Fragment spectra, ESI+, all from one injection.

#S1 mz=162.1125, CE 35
43.018  82 <C2H3O+>
44.049  9 <C2H6N+>
55.054  5 <C4H7+>
57.033  24 <C3H5O+>
58.065  12 <C3H8N+>
59.073  7
60.044  4
60.080  100 <C3H10N+>
69.033  4
70.065  4
85.028  64 <C4H5O2+ (C3H11NO lost)>
88.039  22 <C3H6NO2+ (C4H10O lost)>
97.028  6
98.060  6 <C5H8NO+ (C2H8O2 lost)>
102.055  14 <C4H8NO2+ (C3H8O lost)>
102.091  40 <C5H12NO+ (C2H4O2 lost)>
103.039  73 <C4H7O3+ (C3H9N lost)>
162.112  70 <precursor>
Assignment: Ion formula C7H16NO3+; adduct and structure open. Likely class: Organonitrogen compounds. It comes off at 529 s.

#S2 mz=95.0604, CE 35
41.038  13 <C3H5+ (C2H2N2 lost)>
42.034  8 <C2H4N+ (C3H3N lost)>
54.034  21 <C3H4N+ (C2H3N lost)>
55.054  6 <C4H7+ (CN2 lost)>
59.909  5
59.922  5
67.054  8
68.049  25 <C4H6N+ (HCN lost)>
95.060  100 <precursor>
Assignment: Ion formula C5H7N2+; adduct and structure open. May be an in-source fragment. It comes off at 535 s.

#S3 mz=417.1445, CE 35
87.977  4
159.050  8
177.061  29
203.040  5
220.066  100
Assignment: Not annotated. It comes off at 522 s.

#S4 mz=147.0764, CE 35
41.038  5
56.049  14 <C3H6N+ (C2H5NO3 lost)>
84.044  100 <C4H6NO+ (CH5NO2 lost)>
130.049  13 <C5H8NO3+ (NH3 lost)>
Assignment: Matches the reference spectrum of Glutamine. Formula C5H10N2O3, ion [M+H]+, structure N=C(O)CCC(N)C(=O)O. Belongs to Organic acids and derivatives > Carboxylic acids and derivatives. It comes off at 529 s.

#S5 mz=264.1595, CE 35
70.065  7 <C4H8N+>
88.075  52 <C4H10NO+>
109.064  7 <C7H9O+>
121.064  27 <C8H9O+>
128.107  29 <C7H14NO+>
149.096  100 <C10H13O+>
177.091  4
264.159  15 <precursor>
Assignment: Ion formula C15H22NO3+; adduct and structure open. Likely class: Organooxygen compounds. It comes off at 532 s.

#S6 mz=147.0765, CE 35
41.038  6
56.049  14 <C3H6N+ (C2H5NO3 lost)>
64.927  3
84.044  100 <C4H6NO+ (CH5NO2 lost)>
130.049  15 <C5H8NO3+ (NH3 lost)>
Assignment: Level 2: Glutamine | C5H10N2O3 | [M+H]+ | N=C(O)CCC(N)C(=O)O. It comes off at 524 s.

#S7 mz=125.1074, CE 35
41.038  7 <C3H5+ (C4H8N2 lost)>
42.034  13 <C2H4N+ (C5H9N lost)>
56.049  4 <C3H6N+ (C4H7N lost)>
57.070  22 <C4H9+ (C3H4N2 lost)>
61.923  3
69.044  54 <C3H5N2+ (C4H8 lost)>
71.102  3
72.995  2
80.049  5 <C5H6N+ (C2H7N lost)>
83.060  4 <C4H7N2+ (C3H6 lost)>
84.044  6
95.060  8 <C5H7N2+ (C2H6 lost)>
96.068  3
107.060  4
109.076  26 <C6H9N2+ (CH4 lost)>
110.083  20
120.869  2
125.107  100 <precursor>
Assignment: Ion formula C7H13N2+; adduct and structure open. Likely class: Azoles. It comes off at 529 s.

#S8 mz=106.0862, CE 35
41.038  5 <C3H5+ (CH7NO2 lost)>
42.034  45 <C2H4N+ (C2H8O2 lost)>
44.049  55 <C2H6N+ (C2H6O2 lost)>
45.033  62 <C2H5O+ (C2H7NO lost)>
60.044  8
68.049  3
70.065  100 <C4H8N+ (2 H2O lost)>
88.075  83 <C4H10NO+ (H2O lost)>
95.049  3
106.086  54 <precursor>
Assignment: [M+H]+, C4H11NO2, OCCNCCO, Diethanolamine [level 2]. Belongs to Organic nitrogen compounds / Organonitrogen compounds. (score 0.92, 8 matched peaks). It comes off at 532 s.

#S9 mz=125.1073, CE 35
41.038  5 <C3H5+ (C4H8N2 lost)>
42.034  10 <C2H4N+ (C5H9N lost)>
56.049  3 <C3H6N+ (C4H7N lost)>
57.070  21 <C4H9+ (C3H4N2 lost)>
61.092  4
66.011  2
69.044  54 <C3H5N2+ (C4H8 lost)>
80.049  6 <C5H6N+ (C2H7N lost)>
81.044  3 <C4H5N2+ (C3H8 lost)>
84.044  2
95.060  7 <C5H7N2+ (C2H6 lost)>
96.068  3
98.906  2
107.060  4
109.076  23 <C6H9N2+ (CH4 lost)>
110.083  27
125.107  100 <precursor>
Assignment: Ion formula C7H13N2+; adduct and structure open. Likely class: Azoles. It comes off at 524 s.

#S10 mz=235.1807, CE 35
58.065  5 <C3H8N+>
86.096  100 <C5H12N+>
87.099  55
Assignment: Ion C14H23N2O+, likely [M+H]+ of C14H22N2O; structure open. Likely class: Benzene and substituted derivatives. It comes off at 531 s.

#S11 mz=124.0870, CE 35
42.034  100 <C2H4N+ (C4H6N2 lost)>
54.987  4
66.034  7 <C4H4N+ (C2H6N2 lost)>
83.060  37 <C4H7N2+ (C2H3N lost)>
124.087  80 <precursor>
Assignment: Ion formula C6H10N3+; adduct and structure open. It comes off at 526 s.

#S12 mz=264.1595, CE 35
70.065  6 <C4H8N+>
88.075  51 <C4H10NO+>
109.064  7 <C7H9O+>
121.064  27 <C8H9O+>
128.107  27 <C7H14NO+>
149.096  100 <C10H13O+>
177.091  3
264.159  14 <precursor>
Assignment: Ion C15H22NO3+, likely [M+H]+ of C15H21NO3; structure open. Likely class: Organooxygen compounds. It comes off at 527 s.
Ranked candidates for C15H21NO3 [M+H]+: 1-(4-methoxyphenyl)-2-methyl-2-morpholin-4-ylpropan-1-one, COc1ccc(C(=O)C(C)(C)N2CCOCC2)cc1, p=0.49; 1-(3-methoxyphenyl)-2-methyl-2-morpholin-4-ylpropan-1-one, COc1cccc(C(=O)C(C)(C)N2CCOCC2)c1, p=0.26; not listed, p=0.25

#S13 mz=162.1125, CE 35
43.018  53 <C2H3O+>
52.034  4
57.033  18 <C3H5O+>
58.065  8 <C3H8N+>
59.073  3
59.909  4
60.081  100 <C3H10N+>
69.033  4 <C4H5O+ (C3H11NO2 lost)>
84.044  5 <C4H6NO+ (C3H10O2 lost)>
84.915  4
85.028  48 <C4H5O2+ (C3H11NO lost)>
88.970  4
97.028  8
102.091  25 <C5H12NO+ (C2H4O2 lost)>
103.039  48 <C4H7O3+ (C3H9N lost)>
162.112  54 <precursor>
Assignment: Ion formula C7H16NO3+; adduct and structure open. Likely class: Organonitrogen compounds. It comes off at 533 s.

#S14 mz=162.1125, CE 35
41.038  5 <C3H5+>
43.018  57 <C2H3O+>
44.049  7 <C2H6N+>
57.033  22 <C3H5O+>
58.065  10 <C3H8N+>
59.073  7
60.044  5 <C2H6NO+>
60.081  100 <C3H10N+>
69.033  8 <C4H5O+ (C3H11NO2 lost)>
72.044  5 <C3H6NO+ (C4H10O2 lost)>
81.033  4 <C5H5O+ (C2H11NO2 lost)>
85.028  51 <C4H5O2+ (C3H11NO lost)>
97.028  7
98.059  4 <C5H8NO+ (C2H8O2 lost)>
102.091  27 <C5H12NO+ (C2H4O2 lost)>
103.039  50 <C4H7O3+ (C3H9N lost)>
114.931  4
162.112  53 <precursor>
Assignment: Ion formula C7H16NO3+; adduct and structure open. Likely class: Organonitrogen compounds. It comes off at 524 s.

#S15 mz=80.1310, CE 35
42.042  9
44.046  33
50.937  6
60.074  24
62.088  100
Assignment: No annotation. It comes off at 533 s.

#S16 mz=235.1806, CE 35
58.065  4 <C3H8N+>
86.096  100 <C5H12N+>
87.099  54
Assignment: Ion C14H23N2O+, likely [M+H]+ of C14H22N2O; structure open. Likely class: Benzene and substituted derivatives. It comes off at 525 s.

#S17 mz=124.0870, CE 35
42.034  100 <C2H4N+ (C4H6N2 lost)>
44.930  4
56.049  19 <C3H6N+ (C3H4N2 lost)>
59.896  4
66.034  7 <C4H4N+ (C2H6N2 lost)>
83.060  59 <C4H7N2+ (C2H3N lost)>
83.099  4
88.986  4
96.068  7
97.076  6 <C5H9N2+ (HCN lost)>
107.060  10 <C6H7N2+ (NH3 lost)>
124.087  96 <precursor>
Assignment: Ion formula C6H10N3+; adduct and structure open. It comes off at 532 s.

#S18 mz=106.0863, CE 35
41.038  4 <C3H5+ (CH7NO2 lost)>
42.034  41 <C2H4N+ (C2H8O2 lost)>
44.049  52 <C2H6N+ (C2H6O2 lost)>
45.033  50 <C2H5O+ (C2H7NO lost)>
60.044  26
70.065  100 <C4H8N+ (2 H2O lost)>
88.075  71 <C4H10NO+ (H2O lost)>
106.086  52 <precursor>
Assignment: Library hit: Diethanolamine; C4H11NO2; [M+H]+; OCCNCCO. Compound class: Organic nitrogen compounds / Organonitrogen compounds. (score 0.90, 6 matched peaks). It comes off at 522 s.

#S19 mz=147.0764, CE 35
41.038  5
56.049  12 <C3H6N+ (C2H5NO3 lost)>
64.927  4
84.044  100 <C4H6NO+ (CH5NO2 lost)>
84.080  4
130.049  15 <C5H8NO3+ (NH3 lost)>
Assignment: Level 2: Glutamine | C5H10N2O3 | [M+H]+ | N=C(O)CCC(N)C(=O)O. It comes off at 534 s.

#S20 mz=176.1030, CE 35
70.065  100 <C4H8N+>
113.070  15 <C5H9N2O+ (CH5NO2 lost)>
159.076  7 <C6H11N2O3+ (NH3 lost)>
Assignment: Putatively Citrulline (C6H13N3O3, [M+H]+): NC(=O)NCCCC(N)C(=O)O. Class: Organic acids and derivatives > Carboxylic acids and derivatives. It comes off at 530 s.

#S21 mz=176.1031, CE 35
70.065  100 <C4H8N+>
113.071  16 <C5H9N2O+ (CH5NO2 lost)>
114.054  3 <C5H8NO2+ (CH6N2O lost)>
159.076  9 <C6H11N2O3+ (NH3 lost)>
Assignment: Neutral formula C6H13N3O3 ([M+H]+); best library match Citrulline, SMILES OC(=O)C(N)CCCNC(N)=O. It comes off at 525 s.

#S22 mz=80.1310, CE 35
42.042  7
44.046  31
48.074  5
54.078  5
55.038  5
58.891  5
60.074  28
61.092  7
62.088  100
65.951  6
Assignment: Not annotated. It comes off at 523 s.

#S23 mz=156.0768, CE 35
56.049  7 <C3H6N+>
68.049  4 <C4H6N+ (C2H4N2O2 lost)>
81.044  4 <C4H5N2+ (*Cc1cnc[nH]1)>
82.052  10
83.060  38 <C4H7N2+ (*Cc1cnc[nH]1)>
86.096  4
93.044  18 <C5H5N2+ (CH5NO2 lost)>
95.060  11 <C5H7N2+ (CH3NO2 lost)>
110.071  100 <C5H8N3+ histidine immonium>
156.076  6 <precursor>
Assignment: Putatively histidine (C6H9N3O2, [M+H]+): NC(Cc1cnc[nH]1)C(=O)O. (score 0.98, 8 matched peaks). It comes off at 534 s.

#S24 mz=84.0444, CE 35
41.038  4 <C3H5+ (HNCO lost)>
42.034  100 <C2H4N+ (C2H2O lost)>
43.018  53 <C2H3O+ (C2H3N lost)>
43.037  21
56.049  19 <C3H6N+ (CO lost)>
84.044  18 <precursor>
Assignment: Ion formula C4H6NO+; adduct and structure open. It comes off at 526 s.

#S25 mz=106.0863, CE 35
41.038  6 <C3H5+ (CH7NO2 lost)>
42.034  45 <C2H4N+ (C2H8O2 lost)>
43.054  3 <C3H7+ (CH5NO2 lost)>
44.049  46 <C2H6N+ (C2H6O2 lost)>
45.033  55 <C2H5O+ (C2H7NO lost)>
60.044  13
70.065  100 <C4H8N+ (2 H2O lost)>
88.075  72 <C4H10NO+ (H2O lost)>
106.086  46 <precursor>
Assignment: C4H11NO2, seen as [M+H]+. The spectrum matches Diethanolamine, OCCNCCO (MSI level 2). (Organic nitrogen compounds / Organonitrogen compounds). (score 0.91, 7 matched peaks). It comes off at 528 s.

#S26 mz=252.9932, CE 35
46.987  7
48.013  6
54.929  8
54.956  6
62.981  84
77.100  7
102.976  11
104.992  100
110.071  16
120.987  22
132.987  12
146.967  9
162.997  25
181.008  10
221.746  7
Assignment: No confident match or formula. It comes off at 535 s.

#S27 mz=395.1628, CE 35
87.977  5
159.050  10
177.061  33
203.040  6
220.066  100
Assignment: No confident match or formula. It comes off at 521 s.

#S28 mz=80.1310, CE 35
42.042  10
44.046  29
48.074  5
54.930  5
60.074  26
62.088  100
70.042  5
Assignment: Unknown. It comes off at 528 s.

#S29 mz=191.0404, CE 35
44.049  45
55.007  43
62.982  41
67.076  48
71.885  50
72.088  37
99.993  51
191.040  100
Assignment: No annotation. It comes off at 525 s.

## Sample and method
Organism: Homo sapiens
Acquired on: Thermo Orbitrap Fusion Lumos Tribrid
Treatment: CD19 CAR T cell therapy
Method: HILIC positive
Time: day 28 after CAR T infusion
Material: bone marrow serum
Clinical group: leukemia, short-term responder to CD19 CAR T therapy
Run details: sample source: Bone marrow serum
Dataset: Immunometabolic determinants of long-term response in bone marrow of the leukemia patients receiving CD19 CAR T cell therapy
